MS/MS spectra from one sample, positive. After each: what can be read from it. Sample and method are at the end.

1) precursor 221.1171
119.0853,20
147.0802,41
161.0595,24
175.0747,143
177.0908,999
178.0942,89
Ion formula C13H17O3+; adduct and structure open. Confidence 0.99. Retention time: 558 s.
Peak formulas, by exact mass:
- 177.0908 C11H13O2+
- 175.0747 C11H11O2+
- 147.0802 C10H11O+

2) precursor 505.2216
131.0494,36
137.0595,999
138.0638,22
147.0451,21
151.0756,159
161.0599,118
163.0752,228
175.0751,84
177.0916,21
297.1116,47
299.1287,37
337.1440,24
Ion formula C30H33O7+; adduct and structure open. Confidence 0.95. Retention time: 563 s.
Peak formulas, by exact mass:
- 297.1116 C18H17O4+
- 175.0751 C11H11O2+
- 163.0752 C10H11O2+
- 161.0599 C10H9O2+
- 151.0756 C9H11O2+
- 137.0595 C8H9O2+

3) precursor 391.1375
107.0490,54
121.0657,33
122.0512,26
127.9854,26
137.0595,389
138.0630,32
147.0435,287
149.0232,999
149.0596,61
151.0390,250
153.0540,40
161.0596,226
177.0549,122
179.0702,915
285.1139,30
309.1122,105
C20H23O8+; most likely C20H22O8 as [M+H]+. No structure assigned. Confidence 0.94. Retention time: 554 s.
Peak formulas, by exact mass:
- 309.1122 C19H17O4+
- 179.0702 C10H11O3+
- 177.0549 C10H9O3+
- 161.0596 C10H9O2+
- 153.0540 C8H9O3+
- 151.0390 C8H7O3+
- 149.0596 C9H9O2+
- 149.0232 C8H5O3+
- 147.0435 C9H7O2+
- 137.0595 C8H9O2+
- 107.0490 C7H7O+

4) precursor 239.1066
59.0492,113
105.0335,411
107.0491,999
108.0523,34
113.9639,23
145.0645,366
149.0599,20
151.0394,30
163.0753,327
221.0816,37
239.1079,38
Ion formula C16H15O2+; adduct and structure open. Confidence 0.99. Retention time: 556 s.
Peak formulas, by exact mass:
- 239.1079 C16H15O2+ precursor
- 163.0753 C10H11O2+
- 145.0645 C10H9O+
- 107.0491 C7H7O+
- 105.0335 C7H5O+
- 59.0492 C3H7O+

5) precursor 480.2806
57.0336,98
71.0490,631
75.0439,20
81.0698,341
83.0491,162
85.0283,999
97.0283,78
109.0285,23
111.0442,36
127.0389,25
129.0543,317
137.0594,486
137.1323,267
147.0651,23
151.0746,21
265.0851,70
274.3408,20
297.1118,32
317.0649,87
C22H42NO10+; most likely C22H38O10 as [M+NH4]+. No structure assigned. Confidence 0.95. Retention time: 558 s.
Peak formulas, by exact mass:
- 137.1323 C10H17+
- 137.0594 C8H9O2+
- 129.0543 C6H9O3+
- 97.0283 C5H5O2+
- 85.0283 C4H5O2+
- 83.0491 C5H7O+
- 81.0698 C6H9+
- 71.0490 C4H7O+
- 57.0336 C3H5O+

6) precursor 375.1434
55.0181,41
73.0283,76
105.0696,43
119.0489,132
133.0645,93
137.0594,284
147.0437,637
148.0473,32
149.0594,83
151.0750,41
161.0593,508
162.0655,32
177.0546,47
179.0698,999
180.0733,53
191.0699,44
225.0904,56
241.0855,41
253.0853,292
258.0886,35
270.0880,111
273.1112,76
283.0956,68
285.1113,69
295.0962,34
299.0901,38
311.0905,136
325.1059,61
Tentative composition C20H23O7+. Confidence 0.77. Retention time: 560 s.
Peak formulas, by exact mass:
- 325.1059 C19H17O5+
- 311.0905 C18H15O5+
- 285.1113 C17H17O4+
- 283.0956 C17H15O4+
- 273.1112 C16H17O4+
- 270.0880 C16H14O4+•
- 253.0853 C16H13O3+
- 241.0855 C15H13O3+
- 225.0904 C15H13O2+
- 191.0699 C11H11O3+
- 179.0698 C10H11O3+
- 177.0546 C10H9O3+
- 161.0593 C10H9O2+
- 151.0750 C9H11O2+
- 149.0594 C9H9O2+
- 147.0437 C9H7O2+
- 137.0594 C8H9O2+
- 133.0645 C9H9O+
- 119.0489 C8H7O+
- 105.0696 C8H9+
- 73.0283 C3H5O2+
- 55.0181 C3H3O+

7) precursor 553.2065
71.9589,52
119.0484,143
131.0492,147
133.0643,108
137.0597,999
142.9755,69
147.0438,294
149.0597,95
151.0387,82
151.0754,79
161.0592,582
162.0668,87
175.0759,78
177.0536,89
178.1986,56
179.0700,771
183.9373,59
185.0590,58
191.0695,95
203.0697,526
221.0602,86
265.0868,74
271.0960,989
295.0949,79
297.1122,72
Ion formula C30H33O10+; adduct and structure open. Confidence 0.98. Retention time: 547 s.
Peak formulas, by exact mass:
- 297.1122 C18H17O4+
- 271.0960 C16H15O4+
- 221.0602 C15H9O2+
- 203.0697 C12H11O3+
- 191.0695 C11H11O3+
- 185.0590 C12H9O2+
- 179.0700 C10H11O3+
- 177.0536 C10H9O3+
- 175.0759 C11H11O2+
- 161.0592 C10H9O2+
- 151.0754 C9H11O2+
- 151.0387 C8H7O3+
- 149.0597 C9H9O2+
- 147.0438 C9H7O2+
- 137.0597 C8H9O2+
- 133.0643 C9H9O+
- 131.0492 C9H7O+
- 119.0484 C8H7O+

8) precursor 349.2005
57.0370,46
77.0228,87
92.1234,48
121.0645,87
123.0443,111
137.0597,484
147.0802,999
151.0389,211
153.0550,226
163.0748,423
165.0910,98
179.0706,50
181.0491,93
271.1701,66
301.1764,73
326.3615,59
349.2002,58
Ion formula C20H29O5+; adduct and structure open. Confidence 0.99. Retention time: 557 s.
Peak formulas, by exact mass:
- 349.2002 C20H29O5+ precursor
- 181.0491 C9H9O4+
- 179.0706 C10H11O3+
- 165.0910 C10H13O2+
- 163.0748 C10H11O2+
- 153.0550 C8H9O3+
- 151.0389 C8H7O3+
- 147.0802 C10H11O+
- 137.0597 C8H9O2+
- 123.0443 C7H7O2+
- 121.0645 C8H9O+
- 77.0228 C2H5O3+

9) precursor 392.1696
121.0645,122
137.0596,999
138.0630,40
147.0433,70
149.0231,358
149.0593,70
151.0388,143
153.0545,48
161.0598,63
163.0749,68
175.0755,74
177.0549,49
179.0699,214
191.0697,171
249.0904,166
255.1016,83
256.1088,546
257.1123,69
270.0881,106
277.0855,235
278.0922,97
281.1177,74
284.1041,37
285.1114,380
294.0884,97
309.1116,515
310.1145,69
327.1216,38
C20H26NO7+; most likely C20H22O7 as [M+NH4]+. No structure assigned. Confidence 0.93. Retention time: 548 s.
Peak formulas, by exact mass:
- 309.1116 C19H17O4+
- 285.1114 C17H17O4+
- 281.1177 C18H17O3+
- 277.0855 C18H13O3+
- 270.0881 C16H14O4+•
- 256.1088 C16H16O3+•
- 255.1016 C16H15O3+
- 249.0904 C17H13O2+
- 191.0697 C11H11O3+
- 179.0699 C10H11O3+
- 177.0549 C10H9O3+
- 175.0755 C11H11O2+
- 163.0749 C10H11O2+
- 161.0598 C10H9O2+
- 153.0545 C8H9O3+
- 151.0388 C8H7O3+
- 149.0593 C9H9O2+
- 149.0231 C8H5O3+
- 147.0433 C9H7O2+
- 137.0596 C8H9O2+
- 121.0645 C8H9O+

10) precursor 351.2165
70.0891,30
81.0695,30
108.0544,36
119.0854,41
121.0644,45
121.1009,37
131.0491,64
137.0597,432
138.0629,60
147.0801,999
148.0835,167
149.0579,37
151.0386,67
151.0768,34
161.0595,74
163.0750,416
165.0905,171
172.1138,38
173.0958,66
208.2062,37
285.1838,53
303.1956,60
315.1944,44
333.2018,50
C20H31O5+; most likely C20H30O5 as [M+H]+. No structure assigned. Confidence 0.95. Retention time: 553 s.
Peak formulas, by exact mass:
- 315.1944 C20H27O3+
- 303.1956 C19H27O3+
- 285.1838 C19H25O2+
- 173.0958 C12H13O+
- 165.0905 C10H13O2+
- 163.0750 C10H11O2+
- 161.0595 C10H9O2+
- 151.0386 C8H7O3+
- 147.0801 C10H11O+
- 137.0597 C8H9O2+
- 131.0491 C9H7O+
- 121.0644 C8H9O+
- 119.0854 C9H11+

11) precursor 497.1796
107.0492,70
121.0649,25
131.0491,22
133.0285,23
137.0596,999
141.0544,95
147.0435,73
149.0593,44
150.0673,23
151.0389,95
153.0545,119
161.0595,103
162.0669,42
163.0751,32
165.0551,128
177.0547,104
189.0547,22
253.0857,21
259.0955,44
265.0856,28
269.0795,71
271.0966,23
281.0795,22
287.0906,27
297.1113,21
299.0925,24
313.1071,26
Ion formula C27H29O9+; adduct and structure open. Confidence 0.96. Retention time: 550 s.
Peak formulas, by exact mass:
- 269.0795 C16H13O4+
- 259.0955 C15H15O4+
- 177.0547 C10H9O3+
- 165.0551 C9H9O3+
- 161.0595 C10H9O2+
- 153.0545 C8H9O3+
- 151.0389 C8H7O3+
- 149.0593 C9H9O2+
- 147.0435 C9H7O2+
- 141.0544 C7H9O3+
- 137.0596 C8H9O2+
- 107.0492 C7H7O+

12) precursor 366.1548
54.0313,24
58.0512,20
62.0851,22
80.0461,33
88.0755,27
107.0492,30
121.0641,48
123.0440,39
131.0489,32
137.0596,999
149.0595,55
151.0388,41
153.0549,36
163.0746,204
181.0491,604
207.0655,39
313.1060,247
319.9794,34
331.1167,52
C18H24NO7+; most likely C18H20O7 as [M+NH4]+. No structure assigned. Confidence 0.97. Retention time: 554 s.
Peak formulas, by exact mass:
- 331.1167 C18H19O6+
- 313.1060 C18H17O5+
- 181.0491 C9H9O4+
- 163.0746 C10H11O2+
- 151.0388 C8H7O3+
- 149.0595 C9H9O2+
- 137.0596 C8H9O2+
- 121.0641 C8H9O+
Ranked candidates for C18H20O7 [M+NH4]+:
- COc1cc(CC(CO)c2cc(C(=O)O)cc(OC)c2O)ccc1O 18%
- other 82%

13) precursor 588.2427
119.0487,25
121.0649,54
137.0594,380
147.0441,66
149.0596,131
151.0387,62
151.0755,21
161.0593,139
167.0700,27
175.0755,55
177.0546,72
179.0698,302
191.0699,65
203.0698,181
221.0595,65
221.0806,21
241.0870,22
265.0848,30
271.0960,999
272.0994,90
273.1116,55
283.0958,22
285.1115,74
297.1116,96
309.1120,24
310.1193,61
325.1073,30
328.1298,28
C30H38NO11+; most likely C30H34O11 as [M+NH4]+. No structure assigned. Confidence 0.99. Retention time: 556 s.
Peak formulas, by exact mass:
- 297.1116 C18H17O4+
- 285.1115 C17H17O4+
- 273.1116 C16H17O4+
- 271.0960 C16H15O4+
- 221.0595 C15H9O2+
- 203.0698 C12H11O3+
- 191.0699 C11H11O3+
- 179.0698 C10H11O3+
- 177.0546 C10H9O3+
- 175.0755 C11H11O2+
- 161.0593 C10H9O2+
- 151.0387 C8H7O3+
- 149.0596 C9H9O2+
- 147.0441 C9H7O2+
- 137.0594 C8H9O2+
- 121.0649 C8H9O+

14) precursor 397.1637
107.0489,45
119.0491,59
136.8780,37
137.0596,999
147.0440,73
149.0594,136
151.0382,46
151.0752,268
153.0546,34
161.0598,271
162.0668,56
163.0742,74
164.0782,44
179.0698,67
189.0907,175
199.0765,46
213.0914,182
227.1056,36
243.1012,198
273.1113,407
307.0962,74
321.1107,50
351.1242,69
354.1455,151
Ion formula C23H25O6+; adduct and structure open. Confidence 0.98. Retention time: 564 s.
Peak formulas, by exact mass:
- 354.1455 C21H22O5+•
- 321.1107 C20H17O4+
- 307.0962 C19H15O4+
- 273.1113 C16H17O4+
- 243.1012 C15H15O3+
- 213.0914 C14H13O2+
- 189.0907 C12H13O2+
- 179.0698 C10H11O3+
- 163.0742 C10H11O2+
- 161.0598 C10H9O2+
- 151.0752 C9H11O2+
- 151.0382 C8H7O3+
- 149.0594 C9H9O2+
- 147.0440 C9H7O2+
- 137.0596 C8H9O2+
- 119.0491 C8H7O+
- 107.0489 C7H7O+

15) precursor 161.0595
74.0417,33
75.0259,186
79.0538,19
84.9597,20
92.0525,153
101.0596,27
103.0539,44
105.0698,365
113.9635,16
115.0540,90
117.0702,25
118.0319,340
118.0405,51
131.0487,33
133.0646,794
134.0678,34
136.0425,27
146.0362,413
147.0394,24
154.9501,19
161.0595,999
Ion formula C10H9O2+; adduct and structure open. Confidence 1.00. Retention time: 564 s.
Peak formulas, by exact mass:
- 161.0595 C10H9O2+ precursor
- 146.0362 C9H6O2+•
- 133.0646 C9H9O+
- 131.0487 C9H7O+
- 115.0540 C9H7+
- 105.0698 C8H9+
- 103.0539 C8H7+

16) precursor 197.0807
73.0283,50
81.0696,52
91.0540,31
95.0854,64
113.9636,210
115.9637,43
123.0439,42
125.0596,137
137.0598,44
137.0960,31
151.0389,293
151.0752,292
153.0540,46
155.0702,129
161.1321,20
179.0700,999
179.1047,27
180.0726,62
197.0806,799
C10H12O4, [M+H]+: Xanthoxylin or an isomer (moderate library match). COc1cc(O)c(C(C)=O)c(OC)c1. Retention time: 558 s.
Peak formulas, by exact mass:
- 197.0806 C10H13O4+ precursor
- 179.0700 C10H11O3+
- 155.0702 C8H11O3+
- 151.0752 C9H11O2+
- 137.0598 C8H9O2+
- 91.0540 C7H7+

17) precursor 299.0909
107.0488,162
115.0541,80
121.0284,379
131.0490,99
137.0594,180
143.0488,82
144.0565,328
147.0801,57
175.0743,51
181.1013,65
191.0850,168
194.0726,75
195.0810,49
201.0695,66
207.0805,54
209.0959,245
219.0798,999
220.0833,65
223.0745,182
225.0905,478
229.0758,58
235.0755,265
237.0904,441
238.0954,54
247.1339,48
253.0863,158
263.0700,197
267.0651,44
Ion formula C17H15O5+; adduct and structure open. Confidence 1.00. Retention time: 555 s.
Peak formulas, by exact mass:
- 267.0651 C16H11O4+
- 263.0700 C17H11O3+
- 253.0863 C16H13O3+
- 237.0904 C16H13O2+
- 235.0755 C16H11O2+
- 225.0905 C15H13O2+
- 223.0745 C15H11O2+
- 219.0798 C16H11O+
- 209.0959 C15H13O+
- 207.0805 C15H11O+
- 201.0695 C16H9+
- 195.0810 C14H11O+
- 191.0850 C15H11+
- 181.1013 C14H13+
- 175.0743 C11H11O2+
- 147.0801 C10H11O+
- 144.0565 C10H8O+•
- 143.0488 C10H7O+
- 137.0594 C8H9O2+
- 131.0490 C9H7O+
- 121.0284 C7H5O2+
- 115.0541 C9H7+
- 107.0488 C7H7O+

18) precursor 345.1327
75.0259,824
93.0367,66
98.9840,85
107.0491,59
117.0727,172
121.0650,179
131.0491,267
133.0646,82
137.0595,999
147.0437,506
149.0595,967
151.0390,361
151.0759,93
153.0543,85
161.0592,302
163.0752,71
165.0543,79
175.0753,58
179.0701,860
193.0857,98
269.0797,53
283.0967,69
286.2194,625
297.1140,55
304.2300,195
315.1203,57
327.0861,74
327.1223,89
C19H21O6+; most likely C19H20O6 as [M+H]+. No structure assigned. Confidence 0.72. Retention time: 553 s.
Peak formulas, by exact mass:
- 327.1223 C19H19O5+
- 283.0967 C17H15O4+
- 269.0797 C16H13O4+
- 193.0857 C11H13O3+
- 179.0701 C10H11O3+
- 175.0753 C11H11O2+
- 165.0543 C9H9O3+
- 163.0752 C10H11O2+
- 161.0592 C10H9O2+
- 153.0543 C8H9O3+
- 151.0759 C9H11O2+
- 151.0390 C8H7O3+
- 149.0595 C9H9O2+
- 147.0437 C9H7O2+
- 137.0595 C8H9O2+
- 133.0646 C9H9O+
- 131.0491 C9H7O+
- 121.0650 C8H9O+
- 107.0491 C7H7O+

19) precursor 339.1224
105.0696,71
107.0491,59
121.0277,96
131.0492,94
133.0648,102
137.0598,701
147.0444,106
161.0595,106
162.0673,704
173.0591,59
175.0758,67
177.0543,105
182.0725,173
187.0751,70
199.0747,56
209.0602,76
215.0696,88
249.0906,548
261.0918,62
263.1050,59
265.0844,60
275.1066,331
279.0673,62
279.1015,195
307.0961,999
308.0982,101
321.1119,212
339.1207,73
Ion formula C20H19O5+; adduct and structure open. Confidence 1.00. Retention time: 560 s.
Peak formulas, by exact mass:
- 339.1207 C20H19O5+ precursor
- 321.1119 C20H17O4+
- 307.0961 C19H15O4+
- 279.1015 C18H15O3+
- 275.1066 C19H15O2+
- 249.0906 C17H13O2+
- 215.0696 C13H11O3+
- 209.0602 C14H9O2+
- 199.0747 C13H11O2+
- 187.0751 C12H11O2+
- 182.0725 C13H10O+•
- 177.0543 C10H9O3+
- 175.0758 C11H11O2+
- 173.0591 C11H9O2+
- 162.0673 C10H10O2+•
- 161.0595 C10H9O2+
- 147.0444 C9H7O2+
- 137.0598 C8H9O2+
- 133.0648 C9H9O+
- 131.0492 C9H7O+
- 121.0277 C7H5O2+
- 107.0491 C7H7O+
- 105.0696 C8H9+

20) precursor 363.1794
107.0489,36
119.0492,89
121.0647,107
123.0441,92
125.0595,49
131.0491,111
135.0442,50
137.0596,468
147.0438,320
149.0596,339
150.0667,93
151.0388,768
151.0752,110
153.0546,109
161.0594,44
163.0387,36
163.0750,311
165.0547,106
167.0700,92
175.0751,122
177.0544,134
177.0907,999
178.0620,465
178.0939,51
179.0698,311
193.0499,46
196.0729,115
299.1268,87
C20H27O6+; most likely C20H26O6 as [M+H]+. No structure assigned. Confidence 0.92. Retention time: 559 s.
Peak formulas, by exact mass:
- 299.1268 C18H19O4+
- 196.0729 C10H12O4+•
- 193.0499 C10H9O4+
- 179.0698 C10H11O3+
- 178.0620 C10H10O3+•
- 177.0907 C11H13O2+
- 177.0544 C10H9O3+
- 175.0751 C11H11O2+
- 167.0700 C9H11O3+
- 165.0547 C9H9O3+
- 163.0750 C10H11O2+
- 161.0594 C10H9O2+
- 153.0546 C8H9O3+
- 151.0752 C9H11O2+
- 151.0388 C8H7O3+
- 149.0596 C9H9O2+
- 147.0438 C9H7O2+
- 137.0596 C8H9O2+
- 135.0442 C8H7O2+
- 131.0491 C9H7O+
- 125.0595 C7H9O2+
- 123.0441 C7H7O2+
- 121.0647 C8H9O+
- 119.0492 C8H7O+

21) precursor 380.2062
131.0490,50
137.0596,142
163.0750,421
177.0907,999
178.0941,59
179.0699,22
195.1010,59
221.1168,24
Ion formula C20H30NO6+; adduct and structure open. Confidence 1.00. Retention time: 558 s.
Peak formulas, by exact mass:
- 195.1010 C11H15O3+
- 177.0907 C11H13O2+
- 163.0750 C10H11O2+
- 137.0596 C8H9O2+
- 131.0490 C9H7O+

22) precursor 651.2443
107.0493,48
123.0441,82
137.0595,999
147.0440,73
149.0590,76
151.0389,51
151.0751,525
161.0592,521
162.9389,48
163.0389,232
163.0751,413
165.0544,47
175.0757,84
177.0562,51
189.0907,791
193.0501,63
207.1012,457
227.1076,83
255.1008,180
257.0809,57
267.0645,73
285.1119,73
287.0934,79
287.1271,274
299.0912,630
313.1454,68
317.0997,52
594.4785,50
Unknown. Retention time: 559 s.

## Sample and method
Organisms in the study include: Aspergillaceae sp., Meruliaceae sp.
Acquired on: Q Exactive Plus
Preparation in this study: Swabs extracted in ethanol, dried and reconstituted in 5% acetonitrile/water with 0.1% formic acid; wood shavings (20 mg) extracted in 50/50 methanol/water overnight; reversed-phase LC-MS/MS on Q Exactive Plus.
Extract: 50/50 methanol/water
Material: unwetted wood shavings
Study: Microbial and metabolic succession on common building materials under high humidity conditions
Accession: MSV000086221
